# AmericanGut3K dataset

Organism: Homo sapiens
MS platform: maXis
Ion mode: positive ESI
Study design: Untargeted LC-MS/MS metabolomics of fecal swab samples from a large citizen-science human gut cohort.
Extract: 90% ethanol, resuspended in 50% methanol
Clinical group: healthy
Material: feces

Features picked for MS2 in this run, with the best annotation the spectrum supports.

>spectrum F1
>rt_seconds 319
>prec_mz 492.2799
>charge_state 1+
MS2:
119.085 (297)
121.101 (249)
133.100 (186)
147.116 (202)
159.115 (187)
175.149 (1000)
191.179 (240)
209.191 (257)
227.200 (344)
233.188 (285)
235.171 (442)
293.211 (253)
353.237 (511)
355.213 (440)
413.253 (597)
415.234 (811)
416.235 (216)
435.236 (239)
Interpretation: Composition C23H42NO10+; not identified further.
Peak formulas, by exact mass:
  119.085 = C9H11+
  121.101 = C9H13+
  147.116 = C11H15+
  175.149 = C13H19+
  191.179 = C14H23+
  209.191 = C14H25O+
  227.200 = C14H27O2+
  233.188 = C16H25O+
  293.211 = C18H29O3+
  355.213 = C22H29NO3+•
  413.253 = C22H37O7+
  415.234 = C21H35O8+

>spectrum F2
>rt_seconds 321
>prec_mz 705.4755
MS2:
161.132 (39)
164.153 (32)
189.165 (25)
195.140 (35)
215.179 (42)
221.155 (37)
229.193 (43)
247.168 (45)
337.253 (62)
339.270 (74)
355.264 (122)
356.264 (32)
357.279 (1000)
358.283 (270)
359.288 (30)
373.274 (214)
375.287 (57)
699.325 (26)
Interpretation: Not annotated.

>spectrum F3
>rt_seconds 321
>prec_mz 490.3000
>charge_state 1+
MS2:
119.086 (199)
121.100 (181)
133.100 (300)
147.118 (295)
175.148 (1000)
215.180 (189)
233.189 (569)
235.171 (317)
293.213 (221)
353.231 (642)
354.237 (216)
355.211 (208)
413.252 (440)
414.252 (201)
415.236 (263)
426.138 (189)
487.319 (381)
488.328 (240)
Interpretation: Composition C24H44NO9+; not identified further.
Peak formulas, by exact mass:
  119.086 = C9H11+
  121.100 = C9H13+
  175.148 = C13H19+
  233.189 = C16H25O+
  293.213 = C21H27N+•
  353.231 = C20H33O5+
  355.211 = C19H31O6+
  413.252 = C22H37O7+

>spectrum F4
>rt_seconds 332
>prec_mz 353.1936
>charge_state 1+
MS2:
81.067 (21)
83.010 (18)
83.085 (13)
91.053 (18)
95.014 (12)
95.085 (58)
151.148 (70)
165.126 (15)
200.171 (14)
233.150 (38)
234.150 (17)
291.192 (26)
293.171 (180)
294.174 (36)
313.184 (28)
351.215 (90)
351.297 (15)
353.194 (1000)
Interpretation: Ion C17H30NaO6+, likely [M+Na]+ of C17H30O6; structure open.
Chance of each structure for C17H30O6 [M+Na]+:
  0.11 (3,7-diacetyloxy-2,8-dimethylnonan-5-yl) acetate, CC(=O)OC(CC(OC(C)=O)C(C)C)CC(OC(C)=O)C(C)C
  0.11 2,2-bis(acetyloxymethyl)nonyl acetate, CCCCCCCC(COC(C)=O)(COC(C)=O)COC(C)=O
  0.78 none of these
Peak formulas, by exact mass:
  83.010 = C2H4NaO2+
  83.085 = C6H11+
  95.085 = C7H11+
  151.148 = C11H19+
  165.126 = C9H18NaO+
  233.150 = C13H22NaO2+
  291.192 = C16H28NaO3+
  293.171 = C15H26NaO4+
  353.194 = C17H30NaO6+ (precursor)

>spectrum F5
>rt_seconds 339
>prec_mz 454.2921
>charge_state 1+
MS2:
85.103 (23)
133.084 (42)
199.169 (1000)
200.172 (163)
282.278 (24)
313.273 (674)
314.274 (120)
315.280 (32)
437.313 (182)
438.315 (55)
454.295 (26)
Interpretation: Fragments are those of a lysophosphatidylethanolamine. Mass fits LPE 16:0, C21H44NO7P, as [M+H]+. Branching and the place of the chain on the backbone are not determined.
Peak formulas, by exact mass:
  199.169 = C12H23O2+
  313.273 = C19H37O3+
  454.295 = C21H45NO7P+ (precursor)

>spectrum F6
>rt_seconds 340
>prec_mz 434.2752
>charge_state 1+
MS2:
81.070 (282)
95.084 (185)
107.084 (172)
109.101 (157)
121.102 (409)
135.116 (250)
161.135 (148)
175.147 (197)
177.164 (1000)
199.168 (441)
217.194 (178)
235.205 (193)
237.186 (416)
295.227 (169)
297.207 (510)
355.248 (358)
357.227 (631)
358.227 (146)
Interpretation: Ion C21H40NO8+, likely [M+NH4]+ of C21H36O8; structure open.
Chance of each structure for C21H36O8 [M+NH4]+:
  0.07 [7-acetyloxy-4,4-bis(3-acetyloxypropyl)heptyl] acetate, CC(=O)OCCCC(CCCOC(C)=O)(CCCOC(C)=O)CCCOC(C)=O
  0.05 [(2S,3S,4R)-2,3,4-triacetyloxytridecyl] acetate, CCCCCCCCCC(OC(C)=O)C(OC(C)=O)C(COC(C)=O)OC(C)=O
  0.88 none of these
Peak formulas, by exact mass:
  81.070 = C6H9+
  109.101 = C8H13+
  121.102 = C9H13+
  135.116 = C10H15+
  175.147 = C13H19+
  177.164 = C13H21+
  199.168 = C12H23O2+
  217.194 = C16H25+
  235.205 = C16H27O+
  295.227 = C18H31O3+
  297.207 = C17H29O4+
  355.248 = C20H35O5+
  357.227 = C19H33O6+

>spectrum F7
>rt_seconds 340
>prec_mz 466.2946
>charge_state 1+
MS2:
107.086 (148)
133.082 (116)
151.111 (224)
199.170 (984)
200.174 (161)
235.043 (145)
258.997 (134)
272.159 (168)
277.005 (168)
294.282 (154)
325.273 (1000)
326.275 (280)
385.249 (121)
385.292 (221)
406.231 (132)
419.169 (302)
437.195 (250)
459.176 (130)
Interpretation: [M+H]+ of LPE 17:1, C22H44NO7P (rule-based lipid annotation).
Peak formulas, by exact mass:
  107.086 = C8H11+
  151.111 = C10H15O+
  199.170 = C12H23O2+
  325.273 = C20H37O3+
  385.249 = C21H38O4P+

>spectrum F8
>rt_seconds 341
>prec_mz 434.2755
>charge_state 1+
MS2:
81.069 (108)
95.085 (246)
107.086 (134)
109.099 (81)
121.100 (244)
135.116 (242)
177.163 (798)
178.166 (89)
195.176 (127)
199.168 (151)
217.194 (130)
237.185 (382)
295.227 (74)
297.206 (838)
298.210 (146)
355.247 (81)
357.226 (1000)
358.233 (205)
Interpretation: Ion C21H40NO8+, likely [M+NH4]+ of C21H36O8; structure open. Likely class: Carboxylic acids and derivatives.
Chance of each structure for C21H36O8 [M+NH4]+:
  0.08 [7-acetyloxy-4,4-bis(3-acetyloxypropyl)heptyl] acetate, CC(=O)OCCCC(CCCOC(C)=O)(CCCOC(C)=O)CCCOC(C)=O
  0.05 [(2S,3S,4R)-2,3,4-triacetyloxytridecyl] acetate, CCCCCCCCCC(OC(C)=O)C(OC(C)=O)C(COC(C)=O)OC(C)=O
  0.87 none of these
Peak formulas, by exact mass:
  81.069 = C6H9+
  95.085 = C7H11+
  107.086 = C8H11+
  135.116 = C10H15+
  177.163 = C13H21+
  199.168 = C12H23O2+
  217.194 = C16H25+
  237.185 = C15H25O2+
  295.227 = C18H31O3+
  297.206 = C17H29O4+
  355.247 = C20H35O5+
  357.226 = C19H33O6+

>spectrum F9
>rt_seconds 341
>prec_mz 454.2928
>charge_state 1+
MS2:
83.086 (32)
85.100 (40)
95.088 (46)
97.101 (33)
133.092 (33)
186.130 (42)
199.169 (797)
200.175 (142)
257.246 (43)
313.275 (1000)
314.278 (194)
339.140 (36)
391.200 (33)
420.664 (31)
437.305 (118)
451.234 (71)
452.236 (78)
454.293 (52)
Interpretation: Level 3: LPE 16:0 | C21H44NO7P | [M+H]+.
Peak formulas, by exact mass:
  199.169 = C12H23O2+
  257.246 = C16H33O2+
  313.275 = C19H37O3+
  454.293 = C21H45NO7P+ (precursor)

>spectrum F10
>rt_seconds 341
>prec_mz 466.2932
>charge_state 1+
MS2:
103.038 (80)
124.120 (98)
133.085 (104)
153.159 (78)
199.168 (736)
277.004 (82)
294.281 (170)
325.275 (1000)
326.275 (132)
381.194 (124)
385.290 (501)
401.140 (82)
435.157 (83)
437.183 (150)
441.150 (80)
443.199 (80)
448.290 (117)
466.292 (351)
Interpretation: [M+H]+ of LPE 17:1, C22H44NO7P (rule-based lipid annotation).
Peak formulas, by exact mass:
  103.038 = C4H7O3+
  199.168 = C12H23O2+
  466.292 = C22H45NO7P+ (precursor)

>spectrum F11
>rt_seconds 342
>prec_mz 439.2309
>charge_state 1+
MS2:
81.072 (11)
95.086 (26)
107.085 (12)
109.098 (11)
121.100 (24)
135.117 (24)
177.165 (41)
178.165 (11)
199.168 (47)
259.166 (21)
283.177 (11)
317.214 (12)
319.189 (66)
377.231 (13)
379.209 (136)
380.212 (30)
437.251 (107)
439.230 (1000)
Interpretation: Ion C21H36NaO8+, likely [M+Na]+ of C21H36O8; structure open. Likely class: Carboxylic acids and derivatives.
Peak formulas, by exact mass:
  95.086 = C7H11+
  107.085 = C8H11+
  121.100 = C9H13+
  135.117 = C10H15+
  199.168 = C12H23O2+
  259.166 = C15H24NaO2+
  377.231 = C20H34NaO5+
  379.209 = C19H32NaO6+
  439.230 = C21H36NaO8+ (precursor)

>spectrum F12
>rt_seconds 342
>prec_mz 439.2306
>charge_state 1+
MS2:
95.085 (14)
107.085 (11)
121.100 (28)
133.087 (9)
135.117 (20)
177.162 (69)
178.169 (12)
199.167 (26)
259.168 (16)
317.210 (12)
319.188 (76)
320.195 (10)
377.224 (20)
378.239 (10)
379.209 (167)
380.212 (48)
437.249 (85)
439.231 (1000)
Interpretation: Ion C21H36NaO8+, likely [M+Na]+ of C21H36O8; structure open. Likely class: Carboxylic acids and derivatives.
Peak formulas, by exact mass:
  95.085 = C7H11+
  107.085 = C8H11+
  121.100 = C9H13+
  135.117 = C10H15+
  259.168 = C15H24NaO2+
  379.209 = C19H32NaO6+
  439.231 = C21H36NaO8+ (precursor)

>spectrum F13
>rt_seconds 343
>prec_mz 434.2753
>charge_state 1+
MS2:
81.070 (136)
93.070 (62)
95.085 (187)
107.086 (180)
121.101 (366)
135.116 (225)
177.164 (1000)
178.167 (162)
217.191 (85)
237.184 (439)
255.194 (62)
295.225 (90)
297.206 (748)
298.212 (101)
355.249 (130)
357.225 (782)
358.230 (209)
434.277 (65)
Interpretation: Ion C21H40NO8+, likely [M+NH4]+ of C21H36O8; structure open. Likely class: Carboxylic acids and derivatives.
Chance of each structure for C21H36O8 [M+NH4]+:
  0.08 [7-acetyloxy-4,4-bis(3-acetyloxypropyl)heptyl] acetate, CC(=O)OCCCC(CCCOC(C)=O)(CCCOC(C)=O)CCCOC(C)=O
  0.05 [(2S,3S,4R)-2,3,4-triacetyloxytridecyl] acetate, CCCCCCCCCC(OC(C)=O)C(OC(C)=O)C(COC(C)=O)OC(C)=O
  0.87 none of these
Peak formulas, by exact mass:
  81.070 = C6H9+
  93.070 = C7H9+
  95.085 = C7H11+
  107.086 = C8H11+
  121.101 = C9H13+
  135.116 = C10H15+
  177.164 = C13H21+
  237.184 = C15H25O2+
  255.194 = C15H27O3+
  295.225 = C18H31O3+
  297.206 = C17H29O4+
  355.249 = C20H35O5+
  357.225 = C19H33O6+
  434.277 = C21H40NO8+ (precursor)

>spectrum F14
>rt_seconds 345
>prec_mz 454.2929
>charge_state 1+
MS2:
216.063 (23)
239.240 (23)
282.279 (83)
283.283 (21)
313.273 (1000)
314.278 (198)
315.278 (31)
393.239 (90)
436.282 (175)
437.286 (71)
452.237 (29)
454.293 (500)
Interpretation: lysophosphatidylethanolamine; LPE 16:0; C21H44NO7P; [M+H]+.
Peak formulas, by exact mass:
  282.279 = C18H36NO+
  313.273 = C19H37O3+
  393.239 = C19H38O6P+
  436.282 = C21H43NO6P+
  454.293 = C21H45NO7P+ (precursor)

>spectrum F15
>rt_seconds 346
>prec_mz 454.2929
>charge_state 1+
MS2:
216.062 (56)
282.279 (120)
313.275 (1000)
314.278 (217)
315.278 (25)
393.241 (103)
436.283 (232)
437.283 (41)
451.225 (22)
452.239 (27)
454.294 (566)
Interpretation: Level 3: LPE 16:0 | C21H44NO7P | [M+H]+.
Peak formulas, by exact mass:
  216.062 = C5H15NO6P+
  282.279 = C18H36NO+
  313.275 = C19H37O3+
  393.241 = C19H38O6P+
  436.283 = C21H43NO6P+
  454.294 = C21H45NO7P+ (precursor)

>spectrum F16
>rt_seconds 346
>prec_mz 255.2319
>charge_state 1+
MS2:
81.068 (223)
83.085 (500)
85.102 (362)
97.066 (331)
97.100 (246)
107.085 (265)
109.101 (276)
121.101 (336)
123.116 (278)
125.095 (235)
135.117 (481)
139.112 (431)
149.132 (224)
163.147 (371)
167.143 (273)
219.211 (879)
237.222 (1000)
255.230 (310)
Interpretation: Composition C16H31O2+; not identified further.
Peak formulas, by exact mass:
  83.085 = C6H11+
  85.102 = C6H13+
  97.066 = C6H9O+
  107.085 = C8H11+
  109.101 = C8H13+
  121.101 = C9H13+
  123.116 = C9H15+
  135.117 = C10H15+
  139.112 = C9H15O+
  167.143 = C11H19O+
  219.211 = C16H27+
  237.222 = C16H29O+
  255.230 = C16H31O2+ (precursor)

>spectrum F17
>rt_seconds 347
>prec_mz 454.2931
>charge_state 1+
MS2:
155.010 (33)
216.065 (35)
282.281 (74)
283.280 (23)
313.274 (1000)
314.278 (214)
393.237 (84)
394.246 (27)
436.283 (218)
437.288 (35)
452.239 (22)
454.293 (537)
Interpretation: Fragments are those of a lysophosphatidylethanolamine. Mass fits LPE 16:0, C21H44NO7P, as [M+H]+.
Peak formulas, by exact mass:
  313.274 = C19H37O3+
  393.237 = C19H38O6P+
  436.283 = C21H43NO6P+
  454.293 = C21H45NO7P+ (precursor)

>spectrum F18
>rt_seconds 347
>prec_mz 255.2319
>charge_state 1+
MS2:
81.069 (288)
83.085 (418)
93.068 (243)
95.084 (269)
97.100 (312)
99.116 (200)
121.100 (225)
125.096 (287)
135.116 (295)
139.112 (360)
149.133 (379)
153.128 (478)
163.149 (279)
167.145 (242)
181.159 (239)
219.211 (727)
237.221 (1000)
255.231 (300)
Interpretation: Composition C16H31O2+; not identified further.
Peak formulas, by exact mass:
  81.069 = C6H9+
  83.085 = C6H11+
  97.100 = C7H13+
  99.116 = C7H15+
  121.100 = C9H13+
  125.096 = C8H13O+
  135.116 = C10H15+
  139.112 = C9H15O+
  153.128 = C10H17O+
  181.159 = C12H21O+
  219.211 = C16H27+
  237.221 = C16H29O+
  255.231 = C16H31O2+ (precursor)

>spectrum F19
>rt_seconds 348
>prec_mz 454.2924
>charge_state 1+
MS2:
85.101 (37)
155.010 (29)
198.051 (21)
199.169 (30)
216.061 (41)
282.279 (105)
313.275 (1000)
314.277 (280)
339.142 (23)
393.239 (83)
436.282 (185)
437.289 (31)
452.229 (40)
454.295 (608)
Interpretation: Lipid: LPE 16:0 (C21H44NO7P, [M+H]+).
Peak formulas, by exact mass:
  282.279 = C18H36NO+
  313.275 = C19H37O3+
  393.239 = C19H38O6P+
  436.282 = C21H43NO6P+
  454.295 = C21H45NO7P+ (precursor)

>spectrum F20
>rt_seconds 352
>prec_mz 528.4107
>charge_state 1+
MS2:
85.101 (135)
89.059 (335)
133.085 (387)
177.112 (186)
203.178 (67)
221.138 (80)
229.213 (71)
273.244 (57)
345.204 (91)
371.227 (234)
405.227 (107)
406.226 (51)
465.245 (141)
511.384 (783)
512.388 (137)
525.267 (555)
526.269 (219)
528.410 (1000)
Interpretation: Ion C26H58NO9+, likely [M+NH4]+ of C26H54O9; structure open. Likely class: Organooxygen compounds.
Chance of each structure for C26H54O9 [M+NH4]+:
  0.45 CCCCCCCCCCOCCOCCOCCOCCOCCOCCOCCOCCO
  0.05 CC(C)CCCCCCCOCCOCCOCCOCCOCCOCCOCCOCCO
  0.04 CCCCCC(CCC)COCCOCCOCCOCCOCCOCCOCCOCCO
  0.46 none of these
Peak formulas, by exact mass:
  85.101 = C6H13+
  89.059 = C4H9O2+
  203.178 = C15H23+
  221.138 = C10H21O5+
  371.227 = C16H35O9+
  511.384 = C26H55O9+
  528.410 = C26H58NO9+ (precursor)
